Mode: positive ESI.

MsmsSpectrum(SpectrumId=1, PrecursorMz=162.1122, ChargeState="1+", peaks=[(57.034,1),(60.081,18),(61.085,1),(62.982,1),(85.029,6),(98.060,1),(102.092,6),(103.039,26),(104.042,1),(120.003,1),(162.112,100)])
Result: The ion is C7H16NO3+. Observed at 16 s.
Peaks:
162.112 precursor
103.039 C4H7O3+ (loss of C3H9N)
102.092 C5H12NO+ (loss of C2H4O2)
85.029 C4H5O2+ (loss of C3H11NO)
60.081 C3H10N+

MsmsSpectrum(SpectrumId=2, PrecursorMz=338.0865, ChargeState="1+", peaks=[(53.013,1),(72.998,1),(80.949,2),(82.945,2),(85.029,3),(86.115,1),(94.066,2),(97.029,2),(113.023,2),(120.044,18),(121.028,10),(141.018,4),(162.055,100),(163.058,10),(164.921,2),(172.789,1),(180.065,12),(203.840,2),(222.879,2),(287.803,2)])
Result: The ion is C15H16NO8+. Observed at 46 s.
Peaks:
180.065 C9H10NO3+
162.055 C9H8NO2+
121.028 C7H5O2+
120.044 C7H6NO+

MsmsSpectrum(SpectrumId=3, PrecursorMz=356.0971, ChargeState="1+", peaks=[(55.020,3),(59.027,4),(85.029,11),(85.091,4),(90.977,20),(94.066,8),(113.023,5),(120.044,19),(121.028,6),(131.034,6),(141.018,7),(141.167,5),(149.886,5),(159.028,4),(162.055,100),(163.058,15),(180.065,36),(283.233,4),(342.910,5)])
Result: Likely formula C15H17NO9 ([M+H]+, ion C15H18NO9+). Observed at 48 s.
Peaks:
180.065 C9H10NO3+
162.055 C9H8NO2+
159.028 C6H7O5+
141.018 C6H5O4+
131.034 C5H7O4+
121.028 C7H5O2+
120.044 C7H6NO+
113.023 C5H5O3+
94.066 C6H8N+
85.029 C4H5O2+
Possible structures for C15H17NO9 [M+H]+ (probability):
0.17 CC(=O)Nc1ccc(C(=O)OC2OC(C(=O)O)C(O)C(O)C2O)cc1 (in silico)
0.83 other

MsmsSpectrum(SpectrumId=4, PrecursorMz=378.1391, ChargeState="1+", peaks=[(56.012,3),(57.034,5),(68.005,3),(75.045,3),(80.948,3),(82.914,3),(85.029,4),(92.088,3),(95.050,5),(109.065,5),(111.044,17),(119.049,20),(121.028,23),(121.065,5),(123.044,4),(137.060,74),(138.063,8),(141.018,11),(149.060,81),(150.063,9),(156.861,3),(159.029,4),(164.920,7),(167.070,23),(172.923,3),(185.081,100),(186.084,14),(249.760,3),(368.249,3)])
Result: Likely formula C15H20O10 ([M+NH4]+, ion C15H24NO10+). Likely class: Organooxygen compounds. Observed at 89 s.
Peaks:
185.081 C9H13O4+
167.070 C9H11O3+
149.060 C9H9O2+
141.018 C6H5O4+
137.060 C8H9O2+
121.065 C8H9O+
121.028 C7H5O2+
119.049 C8H7O+
111.044 C6H7O2+
109.065 C7H9O+
95.050 C6H7O+
85.029 C4H5O2+
57.034 C3H5O+
Possible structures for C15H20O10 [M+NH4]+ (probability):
0.15 O=C(O)C1OC(Oc2ccccc2OCC(O)CO)C(O)C(O)C1O (in silico)
0.85 other

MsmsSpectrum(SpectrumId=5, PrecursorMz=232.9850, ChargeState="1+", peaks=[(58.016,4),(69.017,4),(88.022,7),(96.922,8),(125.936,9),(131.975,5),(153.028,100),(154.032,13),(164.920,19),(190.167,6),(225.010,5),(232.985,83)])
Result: No confident match or formula. Observed at 132 s.

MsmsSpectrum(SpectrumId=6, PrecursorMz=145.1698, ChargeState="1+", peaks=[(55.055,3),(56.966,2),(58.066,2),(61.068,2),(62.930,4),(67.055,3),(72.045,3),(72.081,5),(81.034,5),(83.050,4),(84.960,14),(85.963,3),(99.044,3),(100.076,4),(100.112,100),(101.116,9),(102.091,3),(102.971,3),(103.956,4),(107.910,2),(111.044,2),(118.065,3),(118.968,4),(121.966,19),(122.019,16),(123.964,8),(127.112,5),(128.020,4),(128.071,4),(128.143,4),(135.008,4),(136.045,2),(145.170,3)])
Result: Likely formula C8H20N2 ([M+H]+, ion C8H21N2+). Likely class: Organonitrogen compounds. Observed at 139 s.
Peaks:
145.170 precursor
100.112 C6H14N+ (loss of C2H7N)
72.081 C4H10N+ (loss of C4H11N)
Possible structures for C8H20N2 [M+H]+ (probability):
0.27 N,N'-diethylbutane-1,4-diamine, CCNCCCCNCC
0.73 other

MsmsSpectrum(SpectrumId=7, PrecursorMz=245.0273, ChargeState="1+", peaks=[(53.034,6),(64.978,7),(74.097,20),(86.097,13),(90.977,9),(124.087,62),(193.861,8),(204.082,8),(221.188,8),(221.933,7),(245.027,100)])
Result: Unassigned. Observed at 152 s.

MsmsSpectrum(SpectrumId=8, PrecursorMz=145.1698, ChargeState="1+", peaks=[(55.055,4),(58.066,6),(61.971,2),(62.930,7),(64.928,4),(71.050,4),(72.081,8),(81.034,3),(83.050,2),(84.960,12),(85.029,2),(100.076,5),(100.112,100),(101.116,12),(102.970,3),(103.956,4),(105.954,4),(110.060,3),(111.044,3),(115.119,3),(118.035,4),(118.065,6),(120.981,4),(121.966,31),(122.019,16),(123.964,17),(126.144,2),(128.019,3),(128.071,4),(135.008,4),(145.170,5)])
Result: Likely formula C8H20N2 ([M+H]+, ion C8H21N2+). Likely class: Organonitrogen compounds. Observed at 166 s.
Peaks:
145.170 precursor
100.112 C6H14N+ (loss of C2H7N)
72.081 C4H10N+ (loss of C4H11N)
58.066 C3H8N+ (loss of C5H13N)
Possible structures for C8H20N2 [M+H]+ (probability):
0.27 N,N'-diethylbutane-1,4-diamine, CCNCCCCNCC
0.73 other

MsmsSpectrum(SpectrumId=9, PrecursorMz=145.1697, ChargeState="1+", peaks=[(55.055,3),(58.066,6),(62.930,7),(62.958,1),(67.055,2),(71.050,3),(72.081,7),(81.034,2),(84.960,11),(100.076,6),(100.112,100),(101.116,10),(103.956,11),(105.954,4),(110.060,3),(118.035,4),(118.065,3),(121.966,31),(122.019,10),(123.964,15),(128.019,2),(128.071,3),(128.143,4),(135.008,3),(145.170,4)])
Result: Likely formula C8H20N2 ([M+H]+, ion C8H21N2+). Likely class: Organonitrogen compounds. Observed at 177 s.
Peaks:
145.170 precursor
128.143 C8H18N+ (loss of NH3)
100.112 C6H14N+ (loss of C2H7N)
72.081 C4H10N+ (loss of C4H11N)
58.066 C3H8N+ (loss of C5H13N)
Possible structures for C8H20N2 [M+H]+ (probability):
0.28 N,N'-diethylbutane-1,4-diamine, CCNCCCCNCC
0.72 other

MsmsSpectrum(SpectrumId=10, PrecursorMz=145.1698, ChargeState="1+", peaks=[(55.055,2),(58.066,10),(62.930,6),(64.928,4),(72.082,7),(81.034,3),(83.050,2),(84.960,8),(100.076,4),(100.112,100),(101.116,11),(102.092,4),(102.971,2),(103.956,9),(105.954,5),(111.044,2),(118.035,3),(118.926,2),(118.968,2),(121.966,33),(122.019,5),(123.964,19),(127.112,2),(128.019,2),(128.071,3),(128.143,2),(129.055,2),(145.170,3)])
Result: Likely formula C8H20N2 ([M+H]+, ion C8H21N2+). Likely class: Organonitrogen compounds. Observed at 206 s.
Peaks:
145.170 precursor
100.112 C6H14N+ (loss of C2H7N)
72.082 C4H10N+ (loss of C4H11N)
58.066 C3H8N+ (loss of C5H13N)
Possible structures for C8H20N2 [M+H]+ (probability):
0.28 N,N'-diethylbutane-1,4-diamine, CCNCCCCNCC
0.72 other

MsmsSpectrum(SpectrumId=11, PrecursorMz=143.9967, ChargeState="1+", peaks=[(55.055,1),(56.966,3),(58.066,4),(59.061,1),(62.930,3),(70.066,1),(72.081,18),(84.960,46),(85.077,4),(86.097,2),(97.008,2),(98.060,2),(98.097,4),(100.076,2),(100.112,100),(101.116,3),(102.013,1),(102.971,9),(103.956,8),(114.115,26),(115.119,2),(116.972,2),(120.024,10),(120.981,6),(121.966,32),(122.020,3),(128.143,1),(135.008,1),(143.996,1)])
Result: Unassigned. Observed at 230 s.

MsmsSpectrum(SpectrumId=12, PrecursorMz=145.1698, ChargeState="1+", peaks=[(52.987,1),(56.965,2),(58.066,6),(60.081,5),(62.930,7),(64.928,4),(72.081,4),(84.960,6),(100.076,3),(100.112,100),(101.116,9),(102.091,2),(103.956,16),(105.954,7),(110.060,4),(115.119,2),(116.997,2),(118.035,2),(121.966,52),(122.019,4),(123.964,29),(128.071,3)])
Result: Likely formula C8H20N2 ([M+H]+, ion C8H21N2+). Likely class: Organonitrogen compounds. Observed at 232 s.
Peaks:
100.112 C6H14N+ (loss of C2H7N)
72.081 C4H10N+ (loss of C4H11N)
60.081 C3H10N+ (loss of C5H11N)
58.066 C3H8N+ (loss of C5H13N)
Possible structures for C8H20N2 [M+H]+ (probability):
0.27 N,N'-diethylbutane-1,4-diamine, CCNCCCCNCC
0.73 other

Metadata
Organism: Homo sapiens
Acquired on: Q Exactive
Material: blood plasma
Dataset: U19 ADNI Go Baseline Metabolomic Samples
Tags: plasma
